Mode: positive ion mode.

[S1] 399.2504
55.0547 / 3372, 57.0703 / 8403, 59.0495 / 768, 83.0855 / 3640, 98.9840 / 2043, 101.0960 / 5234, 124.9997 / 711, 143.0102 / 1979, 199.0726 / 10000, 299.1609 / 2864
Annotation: [M+H]+ of C18H39O7P: Tri(butoxyethyl)phosphate, CCCCOCCOP(=O)(OCCOCCCC)OCCOCCCC, or an isomer much like it. Class: Organic phosphoric acids and derivatives. Observed at 10.6 min.
Ranked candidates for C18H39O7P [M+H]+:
- Tri(butoxyethyl)phosphate, CCCCOCCOP(=O)(OCCOCCCC)OCCOCCCC: 48%
- none of these: 52%
Peaks:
- 299.1609 = C12H28O6P+
- 199.0726 = C6H16O5P+
- 143.0102 = C2H8O5P+
- 124.9997 = C2H6O4P+
- 101.0960 = C6H13O+
- 98.9840 = H4O4P+
- 83.0855 = C6H11+
- 59.0495 = C3H7O+
- 57.0703 = C4H9+
- 55.0547 = C4H7+

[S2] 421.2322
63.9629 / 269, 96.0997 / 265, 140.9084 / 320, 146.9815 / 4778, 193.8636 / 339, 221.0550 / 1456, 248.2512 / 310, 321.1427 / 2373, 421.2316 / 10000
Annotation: Likely formula C18H39O7P ([M+Na]+, ion C18H39NaO7P+). Class: Organic phosphoric acids and derivatives. Observed at 10.6 min.
Peaks:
- 421.2316 = C18H39NaO7P+ precursor
- 321.1427 = C12H27NaO6P+
- 221.0550 = C6H15NaO5P+
- 146.9815 = C2H5NaO4P+

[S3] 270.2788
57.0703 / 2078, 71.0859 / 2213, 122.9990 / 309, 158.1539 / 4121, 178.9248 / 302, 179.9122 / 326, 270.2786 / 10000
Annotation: Likely formula C17H35NO ([M+H]+, ion C17H36NO+). Observed at 10.8 min.
Ranked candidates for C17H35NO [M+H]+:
- N,N-bis(2-ethylhexyl)formamide, CCCCC(CC)CN(C=O)CC(CC)CCCC: 18%
- N,N-dioctylformamide, CCCCCCCCN(C=O)CCCCCCCC: 6%
- N-octylnonanamide, CCCCCCCCNC(=O)CCCCCCCC: 4%
- none of these: 72%
Peaks:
- 270.2786 = C17H36NO+ precursor
- 158.1539 = C9H20NO+
- 71.0859 = C5H11+
- 57.0703 = C4H9+

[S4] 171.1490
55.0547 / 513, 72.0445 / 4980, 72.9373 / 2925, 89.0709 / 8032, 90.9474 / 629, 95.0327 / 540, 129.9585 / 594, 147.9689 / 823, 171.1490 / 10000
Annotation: Likely formula C9H18N2O ([M+H]+, ion C9H19N2O+). Observed at 12.1 min.
Ranked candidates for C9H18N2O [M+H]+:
- 3-Cyclohexyl-1,1-dimethylurea, CN(C)C(=O)NC1CCCCC1: 29%
- none of these: 71%
Peaks:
- 171.1490 = C9H19N2O+ precursor
- 89.0709 = C3H9N2O+
- 72.0445 = C3H6NO+
- 55.0547 = C4H7+

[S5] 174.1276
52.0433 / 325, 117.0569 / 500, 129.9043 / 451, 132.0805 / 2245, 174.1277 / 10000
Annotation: Likely formula C12H15N ([M+H]+, ion C12H16N+). Observed at 13.7 min.
Peaks:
- 174.1277 = C12H16N+ precursor
- 132.0805 = C9H10N+
- 117.0569 = C8H7N+•

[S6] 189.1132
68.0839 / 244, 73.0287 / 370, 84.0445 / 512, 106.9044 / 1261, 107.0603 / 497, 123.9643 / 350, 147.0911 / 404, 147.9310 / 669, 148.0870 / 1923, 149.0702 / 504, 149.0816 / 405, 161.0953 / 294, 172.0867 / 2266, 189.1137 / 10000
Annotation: Composition C10H13N4+; not identified further. Observed at 13.8 min.
Peaks:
- 189.1137 = C10H13N4+ precursor
- 172.0867 = C10H10N3+
- 161.0953 = C9H11N3+•
- 149.0816 = C7H9N4+
- 148.0870 = C8H10N3+
- 147.0911 = C9H11N2+
- 107.0603 = C6H7N2+

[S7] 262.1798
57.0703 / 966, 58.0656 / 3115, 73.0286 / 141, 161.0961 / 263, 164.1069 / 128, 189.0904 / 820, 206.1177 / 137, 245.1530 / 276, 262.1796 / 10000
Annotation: Composition C16H24NO2+; not identified further. Observed at 13.8 min.
Peaks:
- 262.1796 = C16H24NO2+ precursor
- 245.1530 = C16H21O2+
- 206.1177 = C12H16NO2+
- 189.0904 = C12H13O2+
- 164.1069 = C10H14NO+
- 161.0961 = C11H13O+
- 73.0286 = C3H5O2+
- 58.0656 = C3H8N+
- 57.0703 = C4H9+

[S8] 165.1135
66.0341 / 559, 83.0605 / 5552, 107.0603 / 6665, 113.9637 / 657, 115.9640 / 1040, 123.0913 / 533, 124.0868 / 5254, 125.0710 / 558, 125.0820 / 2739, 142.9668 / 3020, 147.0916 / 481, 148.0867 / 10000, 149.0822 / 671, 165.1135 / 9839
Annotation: Composition C8H13N4+; not identified further. Observed at 13.8 min.
Peaks:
- 165.1135 = C8H13N4+ precursor
- 149.0822 = C7H9N4+
- 148.0867 = C8H10N3+
- 125.0820 = C5H9N4+
- 124.0868 = C6H10N3+
- 123.0913 = C7H11N2+
- 107.0603 = C6H7N2+
- 83.0605 = C4H7N2+
- 66.0341 = C4H4N+

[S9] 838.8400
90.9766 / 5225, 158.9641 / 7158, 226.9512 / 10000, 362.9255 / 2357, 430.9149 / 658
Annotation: Unknown. Observed at 13.8 min.

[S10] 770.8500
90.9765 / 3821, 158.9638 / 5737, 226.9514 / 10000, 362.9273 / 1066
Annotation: Unknown. Observed at 13.8 min.

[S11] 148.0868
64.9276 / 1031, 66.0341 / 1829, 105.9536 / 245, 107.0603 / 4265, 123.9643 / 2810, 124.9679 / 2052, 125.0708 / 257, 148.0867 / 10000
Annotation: Composition C8H10N3+; not identified further. Possibly formed in the source. Observed at 13.8 min.
Peaks:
- 148.0867 = C8H10N3+ precursor
- 107.0603 = C6H7N2+
- 66.0341 = C4H4N+

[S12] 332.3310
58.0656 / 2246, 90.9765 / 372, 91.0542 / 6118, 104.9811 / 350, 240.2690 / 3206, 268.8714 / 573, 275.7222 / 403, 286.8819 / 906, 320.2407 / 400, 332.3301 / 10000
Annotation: [M]+ of C23H42N: Benzyl-dimethyl-tetradecylammonium, CCCCCCCCCCCCCC[N+](C)(C)Cc1ccccc1, or an isomer much like it. Observed at 13.9 min.
Ranked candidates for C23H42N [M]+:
- Benzyl-dimethyl-tetradecylammonium, CCCCCCCCCCCCCC[N+](C)(C)Cc1ccccc1: 47%
- none of these: 53%
Peaks:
- 332.3301 = C23H42N+ precursor
- 240.2690 = C16H34N+
- 91.0542 = C7H7+
- 58.0656 = C3H8N+

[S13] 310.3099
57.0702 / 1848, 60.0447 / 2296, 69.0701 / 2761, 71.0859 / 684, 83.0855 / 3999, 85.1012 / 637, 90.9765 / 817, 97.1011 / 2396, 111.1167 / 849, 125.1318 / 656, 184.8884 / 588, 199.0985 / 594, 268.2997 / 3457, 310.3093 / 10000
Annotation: Composition C20H40NO+; not identified further. Observed at 13.9 min.
Ranked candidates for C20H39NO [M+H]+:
- N-[(Z)-octadec-9-enyl]acetamide, CCCCCCCCC=CCCCCCCCCNC(C)=O: 30%
- none of these: 70%
Peaks:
- 310.3093 = C20H40NO+ precursor
- 268.2997 = C18H38N+
- 125.1318 = C9H17+
- 111.1167 = C8H15+
- 97.1011 = C7H13+
- 85.1012 = C6H13+
- 83.0855 = C6H11+
- 71.0859 = C5H11+
- 69.0701 = C5H9+
- 60.0447 = C2H6NO+
- 57.0702 = C4H9+

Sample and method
Instrument: Q Exactive
Method: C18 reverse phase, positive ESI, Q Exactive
Run type: blank
Data set: ABX 3D Mouse Plates 17-21
MassIVE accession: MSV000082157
